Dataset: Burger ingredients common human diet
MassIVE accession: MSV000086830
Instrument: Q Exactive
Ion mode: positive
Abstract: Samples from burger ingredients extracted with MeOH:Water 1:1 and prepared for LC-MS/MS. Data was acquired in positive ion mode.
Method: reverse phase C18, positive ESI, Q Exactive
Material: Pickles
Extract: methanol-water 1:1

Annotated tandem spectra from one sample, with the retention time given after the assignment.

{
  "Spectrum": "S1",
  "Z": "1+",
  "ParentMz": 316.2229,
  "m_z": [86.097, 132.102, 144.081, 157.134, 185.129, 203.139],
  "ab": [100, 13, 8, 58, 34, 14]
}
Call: C15H30N3O4+; most likely C15H29N3O4 as [M+H]+. No structure assigned. It comes off at 3.8 min.
Candidates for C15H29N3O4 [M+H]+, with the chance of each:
Leu-Ala-Leu, CC(C)CC(N)C(=O)NC(C)C(=O)NC(CC(C)C)C(=O)O (13%)
none of these (87%)
Peak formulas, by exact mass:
86.097: C5H12N+
132.102: C6H14NO2+ (loss of C9H16N2O2)
144.081: C10H10N+ (loss of C5H20N2O4)
157.134: C8H17N2O+ (loss of C7H13NO3)
185.129: C9H17N2O2+ (loss of C6H13NO2)
203.139: C9H19N2O3+ (loss of C6H11NO)

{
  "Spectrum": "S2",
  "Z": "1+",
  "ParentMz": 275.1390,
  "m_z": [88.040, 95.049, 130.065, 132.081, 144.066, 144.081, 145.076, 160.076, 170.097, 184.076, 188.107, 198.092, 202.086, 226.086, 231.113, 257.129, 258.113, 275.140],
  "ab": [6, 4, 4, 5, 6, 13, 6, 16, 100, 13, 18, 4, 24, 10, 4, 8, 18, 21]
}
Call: C15H19N2O3+; most likely C15H18N2O3 as [M+H]+. No structure assigned. It comes off at 4.0 min.
Candidates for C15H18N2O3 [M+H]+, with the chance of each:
COC(=O)C1Cc2c([nH]c3ccccc23)C(C(C)O)N1 (in silico) (12%)
none of these (88%)
Peak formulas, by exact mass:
88.040: C3H6NO2+ (loss of C12H13NO)
132.081: C9H10N+ (loss of C6H9NO3)
144.066: C6H10NO3+ (loss of C9H9N)
144.081: C10H10N+ (loss of C5H9NO3)
145.076: C9H9N2+ (loss of C6H10O3)
160.076: C10H10NO+ (loss of C5H9NO2)
170.097: C12H12N+ (loss of C3H7NO3)
184.076: C12H10NO+ (loss of C3H9NO2)
188.107: C12H14NO+ (loss of C3H5NO2)
202.086: C12H12NO2+ (loss of C3H7NO)
226.086: C14H12NO2+ (loss of CH7NO)
231.113: C13H15N2O2+ (loss of C2H4O)
257.129: C15H17N2O2+ (loss of H2O)
258.113: C15H16NO3+ (loss of NH3)
275.140: C15H19N2O3+ (precursor)

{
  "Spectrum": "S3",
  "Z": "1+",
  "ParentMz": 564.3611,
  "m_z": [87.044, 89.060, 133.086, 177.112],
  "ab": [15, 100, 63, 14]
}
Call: Tentative: dodecaethylene glycol (C24H50O13, [M+NH4]+), OCCOCCOCCOCCOCCOCCOCCOCCOCCOCCOCCOCCO, or a close isomer. It comes off at 5.1 min.
Peak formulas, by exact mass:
87.044: C4H7O2+
89.060: C4H9O2+
133.086: C6H13O3+
177.112: C8H17O4+

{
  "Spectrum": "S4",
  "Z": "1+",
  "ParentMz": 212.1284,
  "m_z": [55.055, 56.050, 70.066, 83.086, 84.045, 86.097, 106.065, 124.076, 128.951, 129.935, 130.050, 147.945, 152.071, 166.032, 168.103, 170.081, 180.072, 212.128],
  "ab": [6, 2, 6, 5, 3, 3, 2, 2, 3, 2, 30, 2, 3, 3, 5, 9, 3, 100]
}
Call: The ion is C11H18NO3+. It comes off at 4.5 min.
Peak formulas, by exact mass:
55.055: C4H7+ (loss of C7H11NO3)
56.050: C3H6N+ (loss of C8H12O3)
70.066: C4H8N+ (loss of C7H10O3)
83.086: C6H11+ (loss of C5H7NO3)
84.045: C4H6NO+ (loss of C7H12O2)
86.097: C5H12N+ (loss of C6H6O3)
106.065: C7H8N+ (loss of C4H10O3)
124.076: C7H10NO+ (loss of C4H8O2)
130.050: C5H8NO3+ (loss of C6H10)
152.071: C8H10NO2+ (loss of C3H8O)
168.103: C9H14NO2+ (loss of C2H4O)
170.081: C8H12NO3+ (loss of C3H6)
212.128: C11H18NO3+ (precursor)

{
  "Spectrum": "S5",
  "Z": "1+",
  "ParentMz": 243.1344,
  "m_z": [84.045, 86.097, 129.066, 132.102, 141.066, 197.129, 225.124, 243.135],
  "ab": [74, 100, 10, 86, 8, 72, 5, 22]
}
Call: C11H19N2O4+; most likely C11H18N2O4 as [M+H]+. No structure assigned. Class: Carboxylic acids and derivatives. It comes off at 3.9 min.
Candidates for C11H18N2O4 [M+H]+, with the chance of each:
3-(5-butan-2-yl-3,6-dioxopiperazin-2-yl)propanoic acid, CCC(C)C1NC(=O)C(CCC(=O)O)NC1=O (5%)
PyroglutamylIsoleucine, CCC(C)C(NC(=O)C1CCC(=O)N1)C(=O)O (5%)
Pyroglutamylleucine, CC(C)CC(NC(=O)C1CCC(=O)N1)C(=O)O (5%)
none of these (85%)
Peak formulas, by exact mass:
84.045: C4H6NO+ (loss of C7H13NO3)
86.097: C5H12N+ (loss of C6H7NO4)
129.066: C5H9N2O2+ (loss of C6H10O2)
132.102: C6H14NO2+ (loss of C5H5NO2)
141.066: C6H9N2O2+ (loss of C5H10O2)
197.129: C10H17N2O2+ (loss of CH2O2)
225.124: C11H17N2O3+ (loss of H2O)
243.135: C11H19N2O4+ (precursor)

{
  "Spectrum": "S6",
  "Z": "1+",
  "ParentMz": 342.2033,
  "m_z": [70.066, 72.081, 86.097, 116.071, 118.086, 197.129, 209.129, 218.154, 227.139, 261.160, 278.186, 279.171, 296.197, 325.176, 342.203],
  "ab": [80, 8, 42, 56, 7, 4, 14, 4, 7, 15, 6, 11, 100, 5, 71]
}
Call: The ion is C16H28N3O5+. It comes off at 4.9 min.
Peak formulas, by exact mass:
70.066: C4H8N+
72.081: C4H10N+
86.097: C5H12N+
116.071: C5H10NO2+
118.086: C5H12NO2+
197.129: C10H17N2O2+ (loss of C6H11NO3)
209.129: C11H17N2O2+ (loss of C5H11NO3)
218.154: C14H20NO+ (loss of C2H8N2O4)
227.139: C11H19N2O3+ (loss of C5H9NO2)
261.160: C15H21N2O2+ (loss of CH7NO3)
278.186: C15H24N3O2+ (loss of CH2O2 + H2O)
279.171: C15H23N2O3+ (loss of CH5NO2)
296.197: C15H26N3O3+ (loss of CH2O2)
325.176: C16H25N2O5+ (loss of NH3)
342.203: C16H28N3O5+ (precursor)

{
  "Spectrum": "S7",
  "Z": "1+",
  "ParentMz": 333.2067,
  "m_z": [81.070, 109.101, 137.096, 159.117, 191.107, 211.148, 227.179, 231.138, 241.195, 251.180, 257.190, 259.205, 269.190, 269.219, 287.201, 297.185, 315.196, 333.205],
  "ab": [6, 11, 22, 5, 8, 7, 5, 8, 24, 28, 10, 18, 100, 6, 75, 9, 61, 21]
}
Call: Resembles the [M+H]+ spectrum of a known compound (C=CC1(C)CC(O)C2(CCC3C(C)(C(=O)O)CCCC3(C)C2=O)C1, m/z 335.2217); the precursor differs by -H2. Likely C20H28O4, observed as [M+H]+. The formula is firmer than the structure. It comes off at 5.3 min.
Peak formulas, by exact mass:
109.101: C8H13+
137.096: C9H13O+ (loss of C11H16O3)
159.117: C12H15+ (loss of C8H14O4)
191.107: C12H15O2+ (loss of C8H14O2)
211.148: C16H19+ (loss of C4H10O4)
227.179: C17H23+ (loss of C3H6O4)
241.195: C18H25+ (loss of C2H4O4)
251.180: C19H23+ (loss of CH6O4)
269.190: C19H25O+ (loss of CH2O2 + H2O)
287.201: C19H27O2+ (loss of CH2O2)
297.185: C20H25O2+ (loss of 2 H2O)
315.196: C20H27O3+ (loss of H2O)
333.205: C20H29O4+ (precursor)

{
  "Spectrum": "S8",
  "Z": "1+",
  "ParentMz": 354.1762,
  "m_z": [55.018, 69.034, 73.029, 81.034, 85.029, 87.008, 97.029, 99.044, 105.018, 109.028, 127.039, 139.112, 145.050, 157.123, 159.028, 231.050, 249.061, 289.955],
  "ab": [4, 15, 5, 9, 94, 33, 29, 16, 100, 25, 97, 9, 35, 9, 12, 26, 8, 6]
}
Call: C14H28NO9+; most likely C14H24O9 as [M+NH4]+. No structure assigned. Class: Fatty Acyls. It comes off at 5.2 min.
Candidates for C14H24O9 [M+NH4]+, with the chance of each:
CC(C)CCOC1OC(COC(=O)CC(=O)O)C(O)C(O)C1O (in silico) (7%)
CCCCCOC1OC(COC(=O)CC(=O)O)C(O)C(O)C1O (in silico) (5%)
none of these (88%)
Peak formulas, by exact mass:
55.018: C3H3O+
69.034: C4H5O+
73.029: C3H5O2+
81.034: C5H5O+
85.029: C4H5O2+
87.008: C3H3O3+
97.029: C5H5O2+
99.044: C5H7O2+
105.018: C3H5O4+
109.028: C6H5O2+
127.039: C6H7O3+
139.112: C9H15O+
145.050: C6H9O4+
157.123: C9H17O2+ (loss of C5H11NO7)
159.028: C6H7O5+ (loss of C8H21NO4)

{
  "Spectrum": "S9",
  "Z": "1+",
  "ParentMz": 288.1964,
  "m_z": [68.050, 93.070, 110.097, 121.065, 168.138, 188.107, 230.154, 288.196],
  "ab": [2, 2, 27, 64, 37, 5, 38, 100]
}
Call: Precursor ion composition C18H26NO2+; no structure assigned. It comes off at 4.1 min.
Peak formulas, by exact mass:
110.097: C7H12N+ (loss of C11H14O2)
121.065: C8H9O+ (loss of C10H17NO)
168.138: C10H18NO+ (loss of C8H8O)
188.107: C12H14NO+ (loss of C6H12O)
230.154: C15H20NO+ (loss of C3H6O)
288.196: C18H26NO2+ (precursor)

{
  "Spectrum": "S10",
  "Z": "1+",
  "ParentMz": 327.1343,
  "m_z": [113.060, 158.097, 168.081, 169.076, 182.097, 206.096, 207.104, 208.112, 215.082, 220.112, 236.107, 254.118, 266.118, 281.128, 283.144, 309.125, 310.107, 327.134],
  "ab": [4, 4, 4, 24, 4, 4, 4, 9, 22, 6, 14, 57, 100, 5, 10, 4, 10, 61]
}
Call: Level 4: C18H18N2O4 | [M+H]+. It comes off at 5.2 min.
Peak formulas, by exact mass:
158.097: C11H12N+ (loss of C7H7NO4)
169.076: C11H9N2+ (loss of C7H10O4)
206.096: C15H12N+ (loss of C3H7NO4)
208.112: C15H14N+ (loss of C3H5NO4)
215.082: C12H11N2O2+ (loss of C6H8O2)
220.112: C16H14N+ (loss of C2H5NO4)
236.107: C16H14NO+ (loss of C2H5NO3)
254.118: C16H16NO2+ (loss of C2H3NO2)
266.118: C17H16NO2+ (loss of CH3NO2)
281.128: C17H17N2O2+ (loss of CH2O2)
283.144: C17H19N2O2+ (loss of CO2)
309.125: C18H17N2O3+ (loss of H2O)
310.107: C18H16NO4+ (loss of NH3)
327.134: C18H19N2O4+ (precursor)

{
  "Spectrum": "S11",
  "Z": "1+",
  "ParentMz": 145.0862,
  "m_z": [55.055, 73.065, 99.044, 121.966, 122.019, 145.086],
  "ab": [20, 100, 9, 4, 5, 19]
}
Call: The ion is C7H13O3+. It comes off at 4.4 min.
Peak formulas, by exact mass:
55.055: C4H7+ (loss of C3H6O3)
73.065: C4H9O+ (loss of C3H4O2)
99.044: C5H7O2+ (loss of C2H6O)
145.086: C7H13O3+ (precursor)

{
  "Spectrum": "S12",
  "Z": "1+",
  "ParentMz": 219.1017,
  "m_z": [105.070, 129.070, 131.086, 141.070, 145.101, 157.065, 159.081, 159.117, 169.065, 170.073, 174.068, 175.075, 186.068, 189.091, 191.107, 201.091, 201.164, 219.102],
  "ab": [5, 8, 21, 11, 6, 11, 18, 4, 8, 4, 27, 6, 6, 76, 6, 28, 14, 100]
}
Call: The ion is C13H15O3+. It comes off at 5.1 min.
Peak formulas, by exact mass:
105.070: C8H9+ (loss of C5H6O3)
129.070: C10H9+ (loss of C3H6O3)
131.086: C10H11+ (loss of C3H4O3)
141.070: C11H9+ (loss of C2H6O3)
145.101: C11H13+ (loss of C2H2O3)
157.065: C11H9O+ (loss of C2H6O2)
159.081: C11H11O+ (loss of C2H4O2)
169.065: C12H9O+ (loss of CH6O2)
174.068: C11H10O2+•
175.075: C11H11O2+ (loss of C2H4O)
189.091: C12H13O2+ (loss of CH2O)
191.107: C12H15O2+ (loss of CO)
201.091: C13H13O2+ (loss of H2O)
219.102: C13H15O3+ (precursor)

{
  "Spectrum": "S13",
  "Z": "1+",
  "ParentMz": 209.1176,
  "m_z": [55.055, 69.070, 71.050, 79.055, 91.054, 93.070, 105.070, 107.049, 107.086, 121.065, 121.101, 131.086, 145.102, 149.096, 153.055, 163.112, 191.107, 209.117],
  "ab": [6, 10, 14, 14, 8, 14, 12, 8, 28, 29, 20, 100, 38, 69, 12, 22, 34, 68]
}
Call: The ion is C12H17O3+. It comes off at 3.7 min.
Peak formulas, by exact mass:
55.055: C4H7+ (loss of C8H10O3)
69.070: C5H9+ (loss of C7H8O3)
71.050: C4H7O+ (loss of C8H10O2)
79.055: C6H7+ (loss of C6H10O3)
91.054: C7H7+ (loss of C5H10O3)
93.070: C7H9+ (loss of C5H8O3)
105.070: C8H9+ (loss of C4H8O3)
107.049: C7H7O+ (loss of C5H10O2)
107.086: C8H11+ (loss of C4H6O3)
121.065: C8H9O+ (loss of C4H8O2)
121.101: C9H13+ (loss of C3H4O3)
131.086: C10H11+ (loss of C2H6O3)
145.102: C11H13+ (loss of CH2O2 + H2O)
149.096: C10H13O+ (loss of C2H4O2)
153.055: C8H9O3+ (loss of C4H8)
163.112: C11H15O+ (loss of CH2O2)
191.107: C12H15O2+ (loss of H2O)
209.117: C12H17O3+ (precursor)

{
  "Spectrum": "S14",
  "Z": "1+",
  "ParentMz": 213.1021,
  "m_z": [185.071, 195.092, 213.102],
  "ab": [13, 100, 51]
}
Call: C13H13N2O+; most likely C13H12N2O as [M+H]+. No structure assigned. It comes off at 4.1 min.
Candidates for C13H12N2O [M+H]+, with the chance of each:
Cordysinin C, CC(O)c1nccc2c1[nH]c1ccccc12 (14%)
2-(9H-beta-Carbolin-1-yl)ethanol, OCCc1nccc2c1[nH]c1ccccc12 (6%)
1-(1H-perimidin-2-yl)ethanol, CC(O)C1=Nc2cccc3cccc(c23)N1 (4%)
1-(9H-pyrido[3,4-b]indol-3-yl)ethanol, CC(O)c1cc2c(cn1)[nH]c1ccccc12 (3%)
none of these (73%)
Peak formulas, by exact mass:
185.071: C11H9N2O+ (loss of C2H4)
195.092: C13H11N2+ (loss of H2O)
213.102: C13H13N2O+ (precursor)

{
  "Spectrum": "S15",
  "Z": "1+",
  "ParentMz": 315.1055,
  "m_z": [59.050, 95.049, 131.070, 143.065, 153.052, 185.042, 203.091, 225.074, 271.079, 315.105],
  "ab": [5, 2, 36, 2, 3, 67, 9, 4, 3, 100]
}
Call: C12H20NaO8+; most likely C12H20O8 as [M+Na]+. No structure assigned. It comes off at 5.1 min.
Peak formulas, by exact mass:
59.050: C3H7O+
131.070: C6H11O3+ (loss of C6H9NaO5)
153.052: C6H10NaO3+ (loss of C6H10O5)
185.042: C6H10NaO5+ (loss of C6H10O3)
203.091: C9H15O5+ (loss of C3H5NaO3)
225.074: C9H14NaO5+ (loss of C3H6O3)
271.079: C10H16NaO7+ (loss of C2H4O)
315.105: C12H20NaO8+ (precursor)

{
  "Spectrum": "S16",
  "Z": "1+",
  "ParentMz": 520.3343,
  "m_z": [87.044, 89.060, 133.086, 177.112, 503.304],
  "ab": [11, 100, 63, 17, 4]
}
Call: Neutral formula C22H46O12 ([M+NH4]+); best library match undecaethylene glycol, SMILES OCCOCCOCCOCCOCCOCCOCCOCCOCCOCCOCCO. It comes off at 4.9 min.
Peak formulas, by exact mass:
87.044: C4H7O2+
89.060: C4H9O2+ (piece *CCOCCO)
133.086: C6H13O3+ (piece *CCOCCOCCO)
177.112: C8H17O4+ (piece *CCOCCOCCOCCO)

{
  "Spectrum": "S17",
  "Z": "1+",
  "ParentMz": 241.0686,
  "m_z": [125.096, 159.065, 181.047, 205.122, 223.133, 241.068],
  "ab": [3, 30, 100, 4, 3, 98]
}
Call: triacetin, CC(=O)OCC(COC(C)=O)OC(C)=O; C9H14O6, [M+Na]+. No standard was run. Class: Glycerolipids. It comes off at 5.1 min.
Candidates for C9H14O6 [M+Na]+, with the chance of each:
triacetin, CC(=O)OCC(COC(C)=O)OC(C)=O (92%)
none of these (8%)
Peak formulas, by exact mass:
159.065: C7H11O4+ (loss of C2H3NaO2)
181.047: C7H10NaO4+ (loss of C2H4O2)
241.068: C9H14NaO6+ (precursor)

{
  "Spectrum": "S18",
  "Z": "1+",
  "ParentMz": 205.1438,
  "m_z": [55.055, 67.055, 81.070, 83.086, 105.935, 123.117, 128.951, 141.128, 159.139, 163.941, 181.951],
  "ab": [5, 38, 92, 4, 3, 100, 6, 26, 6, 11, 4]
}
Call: C10H21O4+; most likely C10H20O4 as [M+H]+. No structure assigned. It comes off at 5.4 min.
Candidates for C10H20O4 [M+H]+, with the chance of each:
2,10-dihydroxydecanoic acid, O=C(O)C(O)CCCCCCCCO (15%)
none of these (85%)
Peak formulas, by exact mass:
55.055: C4H7+ (loss of C6H14O4)
67.055: C5H7+ (loss of C5H14O4)
81.070: C6H9+ (loss of C4H12O4)
123.117: C9H15+ (loss of CH6O4)
141.128: C9H17O+ (loss of CH2O2 + H2O)
159.139: C9H19O2+ (loss of CH2O2)

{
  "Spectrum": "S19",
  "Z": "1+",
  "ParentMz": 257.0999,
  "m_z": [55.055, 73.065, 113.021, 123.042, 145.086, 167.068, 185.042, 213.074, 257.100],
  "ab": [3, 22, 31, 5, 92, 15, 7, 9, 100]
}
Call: C10H18NaO6+; most likely C10H18O6 as [M+Na]+. No structure assigned. It comes off at 4.4 min.
Peak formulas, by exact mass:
73.065: C4H9O+ (loss of C6H9NaO5)
113.021: C3H6NaO3+ (loss of C7H12O3)
123.042: C5H8NaO2+ (loss of C5H10O4)
145.086: C7H13O3+ (loss of C3H5NaO3)
167.068: C7H12NaO3+ (loss of C3H6O3)
185.042: C6H10NaO5+ (loss of C4H8O)
213.074: C8H14NaO5+ (loss of C2H4O)
257.100: C10H18NaO6+ (precursor)

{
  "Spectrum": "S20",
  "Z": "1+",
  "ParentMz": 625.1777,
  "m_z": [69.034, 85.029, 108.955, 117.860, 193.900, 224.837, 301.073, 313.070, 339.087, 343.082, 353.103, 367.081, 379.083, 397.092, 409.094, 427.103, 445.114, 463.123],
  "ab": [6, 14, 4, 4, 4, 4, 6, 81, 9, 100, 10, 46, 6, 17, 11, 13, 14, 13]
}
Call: The ion is C28H33O16+. Class: Flavonoids. It comes off at 5.4 min.
Peak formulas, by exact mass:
69.034: C4H5O+
85.029: C4H5O2+
313.070: C17H13O6+
339.087: C19H15O6+
343.082: C18H15O7+
353.103: C20H17O6+
367.081: C20H15O7+
397.092: C21H17O8+
427.103: C22H19O9+ (loss of C6H14O7)
445.114: C22H21O10+ (loss of C6H12O6)
463.123: C22H23O11+ (loss of C6H10O5)

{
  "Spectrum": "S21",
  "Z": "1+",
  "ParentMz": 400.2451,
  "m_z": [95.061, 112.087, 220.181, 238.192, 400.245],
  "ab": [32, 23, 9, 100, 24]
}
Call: C19H34N3O6+; most likely C19H33N3O6 as [M+H]+. No structure assigned. It comes off at 4.6 min.
Candidates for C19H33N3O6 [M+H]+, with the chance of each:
CCCCCCCC(=O)NCCc1cncn1C1OC(CO)C(O)C(O)C1O (in silico) (18%)
none of these (82%)
Peak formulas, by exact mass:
95.061: C5H7N2+
112.087: C5H10N3+
220.181: C13H22N3+ (loss of C6H12O6)
238.192: C13H24N3O+ (loss of C6H10O5)
400.245: C19H34N3O6+ (precursor)

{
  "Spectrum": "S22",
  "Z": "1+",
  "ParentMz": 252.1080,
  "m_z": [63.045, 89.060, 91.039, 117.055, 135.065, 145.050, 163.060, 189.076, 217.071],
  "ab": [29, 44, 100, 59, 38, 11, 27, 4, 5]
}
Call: The ion is C9H18NO7+. It comes off at 3.8 min.
Peak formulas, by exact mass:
63.045: C2H7O2+ (loss of C7H11NO5)
89.060: C4H9O2+ (loss of C5H9NO5)
91.039: C3H7O3+ (loss of C6H11NO4)
117.055: C5H9O3+ (loss of C4H9NO4)
135.065: C5H11O4+ (loss of C4H7NO3)
145.050: C6H9O4+ (loss of C3H9NO3)
163.060: C6H11O5+ (loss of C3H7NO2)
189.076: C8H13O5+ (loss of CH5NO2)
217.071: C9H13O6+ (loss of H2O + NH3)

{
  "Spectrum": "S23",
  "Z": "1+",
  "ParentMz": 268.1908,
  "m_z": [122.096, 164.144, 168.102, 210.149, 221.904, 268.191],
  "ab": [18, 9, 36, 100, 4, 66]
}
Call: Tentative composition C15H26NO3+. It comes off at 4.0 min.
Peak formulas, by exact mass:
122.096: C8H12N+ (loss of C7H14O3)
164.144: C11H18N+ (loss of C4H8O3)
168.102: C9H14NO2+ (loss of C6H12O)
210.149: C12H20NO2+ (loss of C3H6O)
268.191: C15H26NO3+ (precursor)

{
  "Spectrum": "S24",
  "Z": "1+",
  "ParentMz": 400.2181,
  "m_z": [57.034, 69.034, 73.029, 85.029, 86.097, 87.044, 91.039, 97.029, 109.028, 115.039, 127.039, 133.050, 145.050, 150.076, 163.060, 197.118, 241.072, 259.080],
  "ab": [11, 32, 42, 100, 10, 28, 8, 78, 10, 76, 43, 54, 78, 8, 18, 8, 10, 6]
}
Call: C16H34NO10+; most likely C16H30O10 as [M+NH4]+. No structure assigned. Class: Fatty Acyls. It comes off at 4.0 min.
Candidates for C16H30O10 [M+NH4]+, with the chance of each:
CC(C)CCOC1OC(COC2OCC(O)C(O)C2O)C(O)C(O)C1O (10%)
CCCCCOC1OC(COC2OCC(O)C(O)C2O)C(O)C(O)C1O (in silico) (8%)
none of these (82%)
Peak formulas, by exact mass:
57.034: C3H5O+
69.034: C4H5O+
73.029: C3H5O2+
85.029: C4H5O2+
87.044: C4H7O2+
91.039: C3H7O3+
97.029: C5H5O2+
109.028: C6H5O2+
115.039: C5H7O3+
127.039: C6H7O3+
133.050: C5H9O4+
145.050: C6H9O4+
150.076: C5H12NO4+
163.060: C6H11O5+
197.118: C11H17O3+

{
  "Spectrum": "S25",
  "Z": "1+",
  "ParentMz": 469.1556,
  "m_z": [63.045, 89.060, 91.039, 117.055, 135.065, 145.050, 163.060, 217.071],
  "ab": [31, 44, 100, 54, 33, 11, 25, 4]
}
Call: Tentative composition C18H29O14+. It comes off at 3.7 min.
Peak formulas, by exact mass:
63.045: C2H7O2+
89.060: C4H9O2+
91.039: C3H7O3+
117.055: C5H9O3+
135.065: C5H11O4+
145.050: C6H9O4+
163.060: C6H11O5+
217.071: C9H13O6+

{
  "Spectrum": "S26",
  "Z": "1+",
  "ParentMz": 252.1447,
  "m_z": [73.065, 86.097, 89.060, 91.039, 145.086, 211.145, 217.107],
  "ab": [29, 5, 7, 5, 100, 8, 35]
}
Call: C10H22NO6+; most likely C10H18O6 as [M+NH4]+. No structure assigned. It comes off at 4.2 min.
Candidates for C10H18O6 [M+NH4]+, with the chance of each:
4-(2-hydroxypropanoyloxy)butyl 2-hydroxypropanoate, CC(O)C(=O)OCCCCOC(=O)C(C)O (7%)
3-(2-hydroxypropanoyloxy)butan-2-yl 2-hydroxypropanoate, CC(O)C(=O)OC(C)C(C)OC(=O)C(C)O (4%)
2-(2-hydroxypropanoyloxy)butyl 2-hydroxypropanoate, CCC(COC(=O)C(C)O)OC(=O)C(C)O (3%)
none of these (86%)
Peak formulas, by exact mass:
73.065: C4H9O+ (loss of C6H13NO5)
89.060: C4H9O2+ (loss of C6H13NO4)
91.039: C3H7O3+ (loss of C7H15NO3)
145.086: C7H13O3+ (loss of C3H9NO3)
217.107: C10H17O5+ (loss of H2O + NH3)
